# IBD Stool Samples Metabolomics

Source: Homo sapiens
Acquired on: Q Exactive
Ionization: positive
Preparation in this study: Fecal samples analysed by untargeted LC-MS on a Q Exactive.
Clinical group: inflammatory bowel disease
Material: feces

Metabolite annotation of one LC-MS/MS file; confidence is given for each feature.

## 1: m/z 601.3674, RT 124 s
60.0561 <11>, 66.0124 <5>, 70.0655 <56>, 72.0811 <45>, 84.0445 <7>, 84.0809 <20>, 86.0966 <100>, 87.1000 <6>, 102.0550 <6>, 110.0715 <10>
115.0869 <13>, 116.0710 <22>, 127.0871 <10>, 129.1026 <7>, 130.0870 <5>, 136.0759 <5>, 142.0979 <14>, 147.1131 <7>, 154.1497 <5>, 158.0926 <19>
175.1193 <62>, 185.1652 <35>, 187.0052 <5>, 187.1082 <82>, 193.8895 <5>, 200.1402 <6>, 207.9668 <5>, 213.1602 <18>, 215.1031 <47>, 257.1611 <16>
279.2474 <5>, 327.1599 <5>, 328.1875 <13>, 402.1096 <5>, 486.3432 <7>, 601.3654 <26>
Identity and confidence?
Ion C26H49N8O8+, likely [M+H]+ of C26H48N8O8; structure open. Confidence 0.98.
Fragment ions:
- 70.0655: C4H8N+
- 72.0811: C4H10N+
- 84.0445: C4H6NO+
- 84.0809: C5H10N+
- 86.0966: C5H12N+
- 102.0550: C4H8NO2+
- 110.0715: C5H8N3+
- 115.0869: C5H11N2O+
- 116.0710: C5H10NO2+
- 127.0871: C6H11N2O+
- 129.1026: C6H13N2O+
- 130.0870: C6H12NO2+
- 136.0759: C8H10NO+
- 142.0979: C6H12N3O+
- 147.1131: C6H15N2O2+
- 158.0926: C6H12N3O2+
- 175.1193: C6H15N4O2+
- 185.1652: C10H21N2O+
- 187.1082: C8H15N2O3+
- 200.1402: C9H18N3O2+
- 213.1602: C11H21N2O2+
- 215.1031: C9H15N2O4+
- 257.1611: C11H21N4O3+
- 328.1875: C15H26N3O5+
- 601.3654: C26H49N8O8+ precursor
Candidates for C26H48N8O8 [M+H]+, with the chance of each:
- CC(C)CC(NC(=O)C(NC(=O)C(N)CC(=O)O)C(C)C)C(=O)NC(C(=O)NC(CCCNC(=N)N)C(=O)O)C(C)C (in silico) (12%)
- other (88%)

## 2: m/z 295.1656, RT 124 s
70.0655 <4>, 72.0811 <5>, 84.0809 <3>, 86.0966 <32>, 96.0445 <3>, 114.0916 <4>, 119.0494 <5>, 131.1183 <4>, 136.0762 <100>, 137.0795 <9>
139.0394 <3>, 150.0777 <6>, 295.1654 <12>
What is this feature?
H-Tyr-Ile-OH, CCC(C)C(NC(=O)C(N)Cc1ccc(O)cc1)C(=O)O or a close isomer (C15H22N2O4, [M+H]+). Likely class: Carboxylic acids and derivatives. Confidence 0.91.
Fragment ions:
- 72.0811: C4H10N+
- 86.0966: C5H12N+
- 114.0916: C6H12NO+
- 119.0494: C8H7O+
- 136.0762: C8H10NO+
- 295.1654: C15H23N2O4+ precursor
Candidates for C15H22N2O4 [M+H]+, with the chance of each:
- H-Tyr-Ile-OH, CCC(C)C(NC(=O)C(N)Cc1ccc(O)cc1)C(=O)O (13%)
- H-Tyr-Leu-OH, CC(C)CC(NC(=O)C(N)Cc1ccc(O)cc1)C(=O)O (9%)
- other (78%)

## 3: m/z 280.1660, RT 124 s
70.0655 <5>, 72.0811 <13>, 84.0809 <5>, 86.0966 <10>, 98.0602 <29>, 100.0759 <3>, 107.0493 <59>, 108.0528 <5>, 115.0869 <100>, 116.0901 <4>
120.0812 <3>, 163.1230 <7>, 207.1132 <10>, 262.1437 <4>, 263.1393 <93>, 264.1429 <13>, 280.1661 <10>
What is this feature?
Ion C14H22N3O3+, likely [M+NH4]+ of C14H18N2O3; structure open. Confidence 0.70.
Fragment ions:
- 70.0655: C4H8N+
- 72.0811: C4H10N+
- 84.0809: C5H10N+
- 86.0966: C5H12N+
- 98.0602: C5H8NO+
- 107.0493: C7H7O+
- 115.0869: C5H11N2O+
- 163.1230: C10H15N2+
- 207.1132: C11H15N2O2+ (C3H7NO lost)
- 263.1393: C14H19N2O3+ (NH3 lost)
- 280.1661: C14H22N3O3+ precursor

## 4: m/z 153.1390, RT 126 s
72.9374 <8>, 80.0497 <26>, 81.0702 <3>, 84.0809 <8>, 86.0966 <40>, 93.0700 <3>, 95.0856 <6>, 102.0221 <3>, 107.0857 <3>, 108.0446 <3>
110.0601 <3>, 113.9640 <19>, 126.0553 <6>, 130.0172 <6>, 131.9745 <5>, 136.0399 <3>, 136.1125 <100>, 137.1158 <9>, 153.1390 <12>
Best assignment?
Composition C9H17N2+; not identified further. Possibly formed in the source. Confidence 0.98.
Fragment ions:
- 80.0497: C5H6N+ (C4H11N lost)
- 84.0809: C5H10N+ (C4H7N lost)
- 86.0966: C5H12N+ (C4H5N lost)
- 95.0856: C7H11+ (C2H6N2 lost)
- 136.1125: C9H14N+ (NH3 lost)
- 153.1390: C9H17N2+ precursor

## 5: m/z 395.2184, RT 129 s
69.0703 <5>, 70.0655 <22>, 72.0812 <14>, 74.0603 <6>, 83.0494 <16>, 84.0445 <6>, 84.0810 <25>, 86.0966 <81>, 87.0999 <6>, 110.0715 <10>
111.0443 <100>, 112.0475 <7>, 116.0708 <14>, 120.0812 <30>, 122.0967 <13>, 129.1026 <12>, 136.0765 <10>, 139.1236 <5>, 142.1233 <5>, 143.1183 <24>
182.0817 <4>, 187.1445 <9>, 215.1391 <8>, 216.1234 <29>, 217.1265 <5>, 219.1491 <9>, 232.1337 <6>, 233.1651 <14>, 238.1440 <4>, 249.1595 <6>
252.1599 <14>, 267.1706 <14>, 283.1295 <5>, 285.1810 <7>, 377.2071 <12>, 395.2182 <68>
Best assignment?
Ion C20H31N2O6+, likely [M+H]+ of C20H30N2O6; structure open. Confidence 0.93.
Fragment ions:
- 69.0703: C5H9+
- 70.0655: C4H8N+
- 72.0812: C4H10N+
- 74.0603: C3H8NO+
- 83.0494: C5H7O+
- 84.0445: C4H6NO+
- 84.0810: C5H10N+
- 86.0966: C5H12N+
- 111.0443: C6H7O2+
- 116.0708: C5H10NO2+
- 120.0812: C8H10N+
- 122.0967: C8H12N+
- 129.1026: C6H13N2O+
- 136.0765: C8H10NO+
- 139.1236: C8H15N2+
- 142.1233: C8H16NO+
- 143.1183: C7H15N2O+
- 182.0817: C9H12NO3+
- 187.1445: C9H19N2O2+
- 215.1391: C10H19N2O3+
- 216.1234: C10H18NO4+
- 219.1491: C13H19N2O+
- 232.1337: C14H18NO2+
- 233.1651: C14H21N2O+
- 238.1440: C13H20NO3+
- 249.1595: C14H21N2O2+
- 252.1599: C14H22NO3+
- 267.1706: C14H23N2O3+
- 283.1295: C13H19N2O5+
- 285.1810: C14H25N2O4+
- 377.2071: C20H29N2O5+ (H2O lost)
- 395.2182: C20H31N2O6+ precursor

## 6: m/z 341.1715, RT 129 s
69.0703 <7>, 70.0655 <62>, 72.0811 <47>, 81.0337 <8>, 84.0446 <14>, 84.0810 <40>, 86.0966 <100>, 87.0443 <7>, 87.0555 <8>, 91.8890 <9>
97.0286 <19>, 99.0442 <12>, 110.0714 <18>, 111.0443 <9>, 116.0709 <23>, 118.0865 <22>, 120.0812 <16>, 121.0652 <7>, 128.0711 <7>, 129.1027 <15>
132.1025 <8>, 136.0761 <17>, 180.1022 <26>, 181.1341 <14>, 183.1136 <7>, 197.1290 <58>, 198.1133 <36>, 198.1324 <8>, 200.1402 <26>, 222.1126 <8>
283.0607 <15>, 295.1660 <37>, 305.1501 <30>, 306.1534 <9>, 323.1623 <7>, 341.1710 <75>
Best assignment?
Ion C16H25N2O6+, likely [M+H]+ of C16H24N2O6; structure open. Confidence 0.71.
Fragment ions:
- 69.0703: C5H9+
- 70.0655: C4H8N+
- 72.0811: C4H10N+
- 81.0337: C5H5O+
- 84.0446: C4H6NO+
- 84.0810: C5H10N+
- 86.0966: C5H12N+
- 87.0443: C4H7O2+
- 87.0555: C3H7N2O+
- 97.0286: C5H5O2+
- 99.0442: C5H7O2+
- 111.0443: C6H7O2+
- 116.0709: C5H10NO2+
- 118.0865: C5H12NO2+
- 120.0812: C8H10N+
- 121.0652: C8H9O+
- 128.0711: C6H10NO2+
- 129.1027: C6H13N2O+
- 132.1025: C6H14NO2+
- 136.0761: C8H10NO+
- 180.1022: C10H14NO2+
- 181.1341: C10H17N2O+
- 183.1136: C9H15N2O2+
- 197.1290: C10H17N2O2+
- 198.1133: C10H16NO3+
- 222.1126: C12H16NO3+
- 295.1660: C15H23N2O4+ (CH2O2 lost)
- 305.1501: C16H21N2O4+ (2 H2O lost)
- 341.1710: C16H25N2O6+ precursor
Candidates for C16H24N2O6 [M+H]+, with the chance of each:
- Miridesap, O=C(O)C1CCCN1C(=O)CCCCC(=O)N1CCCC1C(=O)O (26%)
- other (74%)

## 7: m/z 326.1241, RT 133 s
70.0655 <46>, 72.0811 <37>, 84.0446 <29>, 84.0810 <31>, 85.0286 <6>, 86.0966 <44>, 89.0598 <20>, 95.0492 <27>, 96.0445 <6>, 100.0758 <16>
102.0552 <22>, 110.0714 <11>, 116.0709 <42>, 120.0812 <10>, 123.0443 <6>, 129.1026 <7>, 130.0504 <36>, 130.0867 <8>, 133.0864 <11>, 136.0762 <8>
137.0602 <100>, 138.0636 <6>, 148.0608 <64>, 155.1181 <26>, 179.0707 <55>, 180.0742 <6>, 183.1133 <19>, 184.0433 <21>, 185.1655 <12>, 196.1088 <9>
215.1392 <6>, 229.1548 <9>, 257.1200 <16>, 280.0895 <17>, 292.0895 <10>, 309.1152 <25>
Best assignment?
Ion C15H20NO7+, likely [M+H]+ of C15H19NO7; structure open. Confidence 0.95.
Fragment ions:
- 70.0655: C4H8N+
- 72.0811: C4H10N+
- 84.0446: C4H6NO+
- 84.0810: C5H10N+
- 85.0286: C4H5O2+
- 86.0966: C5H12N+
- 89.0598: C4H9O2+
- 95.0492: C6H7O+
- 96.0445: C5H6NO+
- 100.0758: C5H10NO+
- 102.0552: C4H8NO2+
- 116.0709: C5H10NO2+
- 120.0812: C8H10N+
- 123.0443: C7H7O2+
- 130.0504: C5H8NO3+
- 130.0867: C6H12NO2+
- 133.0864: C6H13O3+
- 136.0762: C8H10NO+
- 137.0602: C8H9O2+
- 148.0608: C5H10NO4+
- 179.0707: C10H11O3+
Candidates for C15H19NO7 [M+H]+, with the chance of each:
- COc1cc(CCC(=O)NC(CCC(=O)O)C(=O)O)ccc1O (in silico) (12%)
- COc1ccc(CCC(=O)NC(CCC(=O)O)C(=O)O)cc1O (in silico) (5%)
- other (83%)

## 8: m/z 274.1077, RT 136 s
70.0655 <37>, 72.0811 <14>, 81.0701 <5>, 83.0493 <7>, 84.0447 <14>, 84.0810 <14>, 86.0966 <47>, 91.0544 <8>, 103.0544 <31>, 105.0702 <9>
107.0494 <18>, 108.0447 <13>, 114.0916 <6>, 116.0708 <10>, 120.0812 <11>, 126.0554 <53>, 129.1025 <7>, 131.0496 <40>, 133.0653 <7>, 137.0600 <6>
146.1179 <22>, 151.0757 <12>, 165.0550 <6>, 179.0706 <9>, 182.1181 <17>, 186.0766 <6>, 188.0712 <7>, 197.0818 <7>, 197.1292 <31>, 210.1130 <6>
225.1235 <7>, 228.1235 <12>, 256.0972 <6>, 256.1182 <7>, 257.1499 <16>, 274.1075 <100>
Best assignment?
Ion C15H16NO4+, likely [M+H]+ of C15H15NO4; structure open. Confidence 0.70.
Fragment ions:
- 70.0655: C4H8N+
- 72.0811: C4H10N+
- 81.0701: C6H9+
- 83.0493: C5H7O+
- 84.0447: C4H6NO+
- 84.0810: C5H10N+
- 91.0544: C7H7+
- 103.0544: C8H7+
- 105.0702: C8H9+
- 107.0494: C7H7O+
- 108.0447: C6H6NO+
- 116.0708: C5H10NO2+
- 120.0812: C8H10N+
- 126.0554: C6H8NO2+
- 131.0496: C9H7O+
- 133.0653: C9H9O+
- 137.0600: C8H9O2+
- 151.0757: C9H11O2+
- 165.0550: C9H9O3+
- 179.0706: C10H11O3+ (C5H5NO lost)
- 186.0766: C8H12NO4+ (C7H4 lost)
- 188.0712: C11H10NO2+ (C4H6O2 lost)
- 197.0818: C10H13O4+ (C5H3N lost)
- 256.0972: C15H14NO3+ (H2O lost)
- 274.1075: C15H16NO4+ precursor

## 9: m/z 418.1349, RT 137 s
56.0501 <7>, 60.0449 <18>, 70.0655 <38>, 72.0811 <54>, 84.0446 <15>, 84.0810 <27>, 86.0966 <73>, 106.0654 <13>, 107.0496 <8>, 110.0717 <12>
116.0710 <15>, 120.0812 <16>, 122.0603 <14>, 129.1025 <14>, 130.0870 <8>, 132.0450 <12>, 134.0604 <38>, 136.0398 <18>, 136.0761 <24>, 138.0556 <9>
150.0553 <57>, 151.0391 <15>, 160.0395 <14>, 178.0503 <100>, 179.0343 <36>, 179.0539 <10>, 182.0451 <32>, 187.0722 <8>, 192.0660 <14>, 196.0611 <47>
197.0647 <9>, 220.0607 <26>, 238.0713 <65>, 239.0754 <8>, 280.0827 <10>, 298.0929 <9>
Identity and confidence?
Composition C17H24NO11+; not identified further. Confidence 1.00.
Fragment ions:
- 56.0501: C3H6N+
- 60.0449: C2H6NO+
- 70.0655: C4H8N+
- 72.0811: C4H10N+
- 84.0446: C4H6NO+
- 84.0810: C5H10N+
- 86.0966: C5H12N+
- 106.0654: C7H8N+
- 107.0496: C7H7O+
- 116.0710: C5H10NO2+
- 120.0812: C8H10N+
- 122.0603: C7H8NO+
- 130.0870: C6H12NO2+
- 132.0450: C8H6NO+
- 134.0604: C8H8NO+
- 136.0398: C7H6NO2+
- 136.0761: C8H10NO+
- 138.0556: C7H8NO2+
- 150.0553: C8H8NO2+
- 151.0391: C8H7O3+
- 160.0395: C9H6NO2+
- 178.0503: C9H8NO3+
- 179.0343: C9H7O4+
- 182.0451: C8H8NO4+
- 192.0660: C10H10NO3+
- 196.0611: C9H10NO4+
- 220.0607: C11H10NO4+
- 238.0713: C11H12NO5+
- 280.0827: C13H14NO6+
- 298.0929: C13H16NO7+

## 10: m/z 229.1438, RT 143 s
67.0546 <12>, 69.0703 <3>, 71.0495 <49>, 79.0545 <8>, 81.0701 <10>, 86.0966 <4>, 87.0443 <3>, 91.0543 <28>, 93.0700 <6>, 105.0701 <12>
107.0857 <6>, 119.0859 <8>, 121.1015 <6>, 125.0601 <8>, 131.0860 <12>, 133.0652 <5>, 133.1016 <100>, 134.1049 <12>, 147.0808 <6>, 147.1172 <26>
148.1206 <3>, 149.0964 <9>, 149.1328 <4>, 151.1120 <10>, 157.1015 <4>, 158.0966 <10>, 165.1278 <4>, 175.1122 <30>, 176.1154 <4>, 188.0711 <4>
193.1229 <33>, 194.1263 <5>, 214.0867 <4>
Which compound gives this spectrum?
Ion C12H21O4+, likely [M+H]+ of C12H20O4; structure open. Confidence 0.97.
Fragment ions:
- 67.0546: C5H7+
- 71.0495: C4H7O+
- 79.0545: C6H7+
- 81.0701: C6H9+
- 91.0543: C7H7+
- 93.0700: C7H9+
- 105.0701: C8H9+
- 107.0857: C8H11+
- 119.0859: C9H11+
- 121.1015: C9H13+
- 125.0601: C7H9O2+
- 131.0860: C10H11+ (C2H10O4 lost)
- 133.0652: C9H9O+ (C3H12O3 lost)
- 133.1016: C10H13+ (C2H8O4 lost)
- 147.0808: C10H11O+ (C2H10O3 lost)
- 147.1172: C11H15+ (CH6O4 lost)
- 149.0964: C10H13O+ (C2H8O3 lost)
- 149.1328: C11H17+ (CH4O4 lost)
- 151.1120: C10H15O+ (C2H6O3 lost)
- 157.1015: C12H13+ (H8O4 lost)
- 165.1278: C11H17O+ (CH2O2 + H2O lost)
- 175.1122: C12H15O+ (3 H2O lost)
- 193.1229: C12H17O2+ (2 H2O lost)

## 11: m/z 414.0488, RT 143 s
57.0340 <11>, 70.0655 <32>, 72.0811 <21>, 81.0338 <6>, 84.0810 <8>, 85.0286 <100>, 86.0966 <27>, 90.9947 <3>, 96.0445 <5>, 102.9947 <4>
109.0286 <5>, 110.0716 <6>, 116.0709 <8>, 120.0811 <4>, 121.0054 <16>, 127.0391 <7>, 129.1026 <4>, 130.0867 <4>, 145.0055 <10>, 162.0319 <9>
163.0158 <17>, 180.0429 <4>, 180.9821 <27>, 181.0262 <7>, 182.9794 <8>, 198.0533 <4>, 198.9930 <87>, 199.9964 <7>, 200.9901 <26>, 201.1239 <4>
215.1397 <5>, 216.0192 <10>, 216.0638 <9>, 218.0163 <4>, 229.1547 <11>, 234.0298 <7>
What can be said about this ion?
Composition C12H23Cl3NO8+; not identified further. Confidence 1.00.
Fragment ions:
- 57.0340: C3H5O+
- 81.0338: C5H5O+
- 85.0286: C4H5O2+
- 109.0286: C6H5O2+
- 121.0054: C4H6ClO2+
- 127.0391: C6H7O3+
- 145.0055: C6H6ClO2+
- 162.0319: C6H9ClNO2+
- 163.0158: C6H8ClO3+
- 180.0429: C6H11ClNO3+
- 180.9821: C6H7Cl2O2+
- 181.0262: C6H10ClO4+
- 198.0533: C6H13ClNO4+
- 198.9930: C6H9Cl2O3+
- 216.0192: C6H12Cl2NO3+
- 216.0638: C6H15ClNO5+
- 234.0298: C6H14Cl2NO4+

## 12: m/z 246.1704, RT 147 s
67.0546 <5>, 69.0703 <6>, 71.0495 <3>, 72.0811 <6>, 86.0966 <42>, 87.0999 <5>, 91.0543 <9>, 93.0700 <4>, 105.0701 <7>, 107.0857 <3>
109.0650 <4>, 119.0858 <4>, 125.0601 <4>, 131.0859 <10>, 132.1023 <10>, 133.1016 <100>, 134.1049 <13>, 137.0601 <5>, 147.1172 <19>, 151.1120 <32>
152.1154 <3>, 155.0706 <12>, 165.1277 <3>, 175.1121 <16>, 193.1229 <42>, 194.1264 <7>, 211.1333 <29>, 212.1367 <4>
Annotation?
Composition C12H24NO4+; not identified further. Confidence 1.00.
Fragment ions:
- 67.0546: C5H7+
- 69.0703: C5H9+
- 91.0543: C7H7+
- 105.0701: C8H9+
- 119.0858: C9H11+
- 131.0859: C10H11+
- 133.1016: C10H13+
- 147.1172: C11H15+ (CH9NO4 lost)
- 151.1120: C10H15O+ (C2H9NO3 lost)
- 175.1121: C12H15O+ (H9NO3 lost)
- 193.1229: C12H17O2+ (2 H2O + NH3 lost)
- 211.1333: C12H19O3+ (H2O + NH3 lost)

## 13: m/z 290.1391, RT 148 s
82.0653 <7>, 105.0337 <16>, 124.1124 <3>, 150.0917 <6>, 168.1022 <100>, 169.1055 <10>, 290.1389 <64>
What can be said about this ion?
Putatively Benzoylecgonine (C16H19NO4, [M+H]+): C12CCC(CC(OC(=O)c3ccccc3)C1C(=O)O)N2C.
Fragment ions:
- 82.0653: C5H8N+
- 105.0337: C7H5O+ benzoyl
- 124.1124: C8H14N+
- 150.0917: C9H12NO+
- 168.1022: C9H14NO2+ (*C1CC2CCC(C1C(=O)O)N2C)
- 290.1389: C16H20NO4+ precursor

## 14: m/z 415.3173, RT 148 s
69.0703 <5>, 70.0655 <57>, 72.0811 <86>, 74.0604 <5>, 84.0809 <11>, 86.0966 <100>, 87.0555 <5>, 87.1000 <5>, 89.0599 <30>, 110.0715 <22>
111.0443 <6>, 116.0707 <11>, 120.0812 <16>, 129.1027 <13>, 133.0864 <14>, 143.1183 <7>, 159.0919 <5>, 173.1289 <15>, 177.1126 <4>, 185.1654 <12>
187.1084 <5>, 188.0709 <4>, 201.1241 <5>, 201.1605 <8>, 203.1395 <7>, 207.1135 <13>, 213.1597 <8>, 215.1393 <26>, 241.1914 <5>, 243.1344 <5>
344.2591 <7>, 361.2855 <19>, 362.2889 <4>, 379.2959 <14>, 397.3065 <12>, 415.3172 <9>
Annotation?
Ion formula probably C22H43N2O5+. Confidence 0.69.
Fragment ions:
- 69.0703: C5H9+
- 70.0655: C4H8N+
- 72.0811: C4H10N+
- 74.0604: C3H8NO+
- 84.0809: C5H10N+
- 86.0966: C5H12N+
- 87.0555: C3H7N2O+
- 111.0443: C6H7O2+
- 116.0707: C5H10NO2+
- 120.0812: C8H10N+
- 129.1027: C6H13N2O+
- 143.1183: C7H15N2O+
- 159.0919: C10H11N2+
- 173.1289: C8H17N2O2+
- 185.1654: C10H21N2O+
- 187.1084: C8H15N2O3+
- 188.0709: C11H10NO2+
- 201.1241: C9H17N2O3+
- 201.1605: C10H21N2O2+
- 203.1395: C9H19N2O3+
- 207.1135: C11H15N2O2+
- 213.1597: C11H21N2O2+
- 215.1393: C10H19N2O3+
- 241.1914: C13H25N2O2+
- 243.1344: C11H19N2O4+
- 344.2591: C22H34NO2+ (H9NO3 lost)
- 361.2855: C22H37N2O2+ (3 H2O lost)
- 379.2959: C22H39N2O3+ (2 H2O lost)
- 397.3065: C22H41N2O4+ (H2O lost)
- 415.3172: C22H43N2O5+ precursor

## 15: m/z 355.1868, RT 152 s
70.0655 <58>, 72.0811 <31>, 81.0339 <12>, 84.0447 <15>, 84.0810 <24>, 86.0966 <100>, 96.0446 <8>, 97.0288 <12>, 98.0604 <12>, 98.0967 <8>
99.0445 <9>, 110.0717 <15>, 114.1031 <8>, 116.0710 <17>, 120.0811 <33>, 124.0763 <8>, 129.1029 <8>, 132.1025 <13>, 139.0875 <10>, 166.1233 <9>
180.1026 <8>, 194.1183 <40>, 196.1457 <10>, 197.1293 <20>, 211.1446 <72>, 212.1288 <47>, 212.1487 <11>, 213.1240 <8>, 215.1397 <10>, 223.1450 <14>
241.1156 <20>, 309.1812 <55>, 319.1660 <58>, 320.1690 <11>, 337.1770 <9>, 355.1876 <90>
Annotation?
Ion C17H27N2O6+, likely [M+H]+ of C17H26N2O6; structure open. Confidence 0.82.
Fragment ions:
- 70.0655: C4H8N+
- 72.0811: C4H10N+
- 81.0339: C5H5O+
- 84.0447: C4H6NO+
- 84.0810: C5H10N+
- 86.0966: C5H12N+
- 96.0446: C5H6NO+
- 97.0288: C5H5O2+
- 98.0604: C5H8NO+
- 98.0967: C6H12N+
- 99.0445: C5H7O2+
- 116.0710: C5H10NO2+
- 120.0811: C8H10N+
- 124.0763: C7H10NO+
- 129.1029: C6H13N2O+
- 132.1025: C6H14NO2+
- 139.0875: C7H11N2O+
- 166.1233: C10H16NO+
- 180.1026: C10H14NO2+
- 194.1183: C11H16NO2+
- 197.1293: C10H17N2O2+
- 211.1446: C11H19N2O2+
- 212.1288: C11H18NO3+
- 213.1240: C10H17N2O3+
- 215.1397: C10H19N2O3+
- 223.1450: C12H19N2O2+
- 309.1812: C16H25N2O4+ (CH2O2 lost)
- 319.1660: C17H23N2O4+ (2 H2O lost)
- 337.1770: C17H25N2O5+ (H2O lost)
- 355.1876: C17H27N2O6+ precursor
Candidates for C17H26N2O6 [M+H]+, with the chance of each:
- CC(C)CC1C(=O)N2CCCC2C2(O)OC(C(=O)O)(C(C)C)C(=O)N12 (48%)
- other (52%)

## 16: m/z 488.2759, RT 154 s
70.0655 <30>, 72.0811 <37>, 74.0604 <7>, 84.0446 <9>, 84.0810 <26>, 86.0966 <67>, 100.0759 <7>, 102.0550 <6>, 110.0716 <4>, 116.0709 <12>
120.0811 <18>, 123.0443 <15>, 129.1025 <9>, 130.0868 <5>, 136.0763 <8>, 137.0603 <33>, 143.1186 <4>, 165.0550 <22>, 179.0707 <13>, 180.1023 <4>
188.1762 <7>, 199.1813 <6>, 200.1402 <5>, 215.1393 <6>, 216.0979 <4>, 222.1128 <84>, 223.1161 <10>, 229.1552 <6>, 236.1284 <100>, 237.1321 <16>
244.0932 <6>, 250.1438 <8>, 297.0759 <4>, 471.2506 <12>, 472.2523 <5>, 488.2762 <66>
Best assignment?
Composition C26H38N3O6+; not identified further. Confidence 0.99.
Fragment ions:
- 70.0655: C4H8N+
- 72.0811: C4H10N+
- 74.0604: C3H8NO+
- 84.0446: C4H6NO+
- 84.0810: C5H10N+
- 86.0966: C5H12N+
- 100.0759: C5H10NO+
- 102.0550: C4H8NO2+
- 110.0716: C5H8N3+
- 116.0709: C5H10NO2+
- 120.0811: C8H10N+
- 123.0443: C7H7O2+
- 129.1025: C6H13N2O+
- 130.0868: C6H12NO2+
- 136.0763: C8H10NO+
- 137.0603: C8H9O2+
- 143.1186: C7H15N2O+
- 165.0550: C9H9O3+
- 179.0707: C10H11O3+
- 180.1023: C10H14NO2+
- 188.1762: C9H22N3O+
- 199.1813: C11H23N2O+
- 200.1402: C9H18N3O2+
- 215.1393: C10H19N2O3+
- 216.0979: C8H14N3O4+
- 222.1128: C12H16NO3+
- 229.1552: C11H21N2O3+
- 236.1284: C13H18NO3+
- 244.0932: C9H14N3O5+
- 250.1438: C14H20NO3+
- 471.2506: C26H35N2O6+ (NH3 lost)
- 488.2762: C26H38N3O6+ precursor

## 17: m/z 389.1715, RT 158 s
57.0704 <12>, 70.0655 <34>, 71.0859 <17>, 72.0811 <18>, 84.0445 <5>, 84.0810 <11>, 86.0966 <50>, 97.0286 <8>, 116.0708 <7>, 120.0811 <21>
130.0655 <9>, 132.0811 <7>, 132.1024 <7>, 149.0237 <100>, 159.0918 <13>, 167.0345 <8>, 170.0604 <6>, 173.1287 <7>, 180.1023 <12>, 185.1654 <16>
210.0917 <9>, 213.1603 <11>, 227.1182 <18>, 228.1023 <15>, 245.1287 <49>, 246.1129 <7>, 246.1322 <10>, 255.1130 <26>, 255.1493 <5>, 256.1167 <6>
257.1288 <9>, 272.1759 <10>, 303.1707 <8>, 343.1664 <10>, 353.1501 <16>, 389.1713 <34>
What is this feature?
Formula C20H24N2O6 ([M+H]+), rings plus double bonds: 10. No structure assigned.
Fragment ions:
- 57.0704: C4H9+
- 70.0655: C4H8N+
- 71.0859: C5H11+
- 72.0811: C4H10N+
- 84.0445: C4H6NO+
- 84.0810: C5H10N+
- 86.0966: C5H12N+
- 97.0286: C5H5O2+
- 116.0708: C5H10NO2+
- 120.0811: C8H10N+
- 130.0655: C9H8N+
- 132.0811: C9H10N+
- 132.1024: C6H14NO2+
- 149.0237: C8H5O3+
- 159.0918: C10H11N2+
- 167.0345: C8H7O4+
- 170.0604: C11H8NO+
- 173.1287: C8H17N2O2+
- 180.1023: C10H14NO2+
- 210.0917: C14H12NO+
- 227.1182: C14H15N2O+
- 228.1023: C14H14NO2+
- 245.1287: C14H17N2O2+
- 246.1129: C14H16NO3+
- 255.1130: C15H15N2O2+
- 255.1493: C16H19N2O+
- 257.1288: C15H17N2O2+
- 303.1707: C17H23N2O3+ (C3H2O3 lost)
- 343.1664: C19H23N2O4+ (CH2O2 lost)
- 353.1501: C20H21N2O4+ (2 H2O lost)
- 389.1713: C20H25N2O6+ precursor

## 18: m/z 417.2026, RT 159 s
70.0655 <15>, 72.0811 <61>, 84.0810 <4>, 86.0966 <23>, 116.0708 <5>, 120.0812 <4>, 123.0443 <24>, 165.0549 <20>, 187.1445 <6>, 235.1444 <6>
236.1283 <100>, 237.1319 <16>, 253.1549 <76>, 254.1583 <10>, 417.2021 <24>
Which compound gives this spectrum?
Ion C22H29N2O6+, likely [M+H]+ of C22H28N2O6; structure open. Confidence 0.96.
Fragment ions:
- 70.0655: C4H8N+
- 72.0811: C4H10N+
- 84.0810: C5H10N+
- 86.0966: C5H12N+
- 116.0708: C5H10NO2+
- 120.0812: C8H10N+
- 123.0443: C7H7O2+
- 165.0549: C9H9O3+
- 187.1445: C9H19N2O2+
- 235.1444: C13H19N2O2+
- 236.1283: C13H18NO3+
- 253.1549: C13H21N2O3+
- 417.2021: C22H29N2O6+ precursor
Candidates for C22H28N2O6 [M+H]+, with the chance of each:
- O=C(CCc1ccc(O)c(O)c1)NCCCCNC(=O)CCc1ccc(O)c(O)c1 (in silico) (20%)
- O=C(CCc1ccc(O)cc1O)NCCCCNC(=O)CCc1ccc(O)cc1O (4%)
- other (76%)
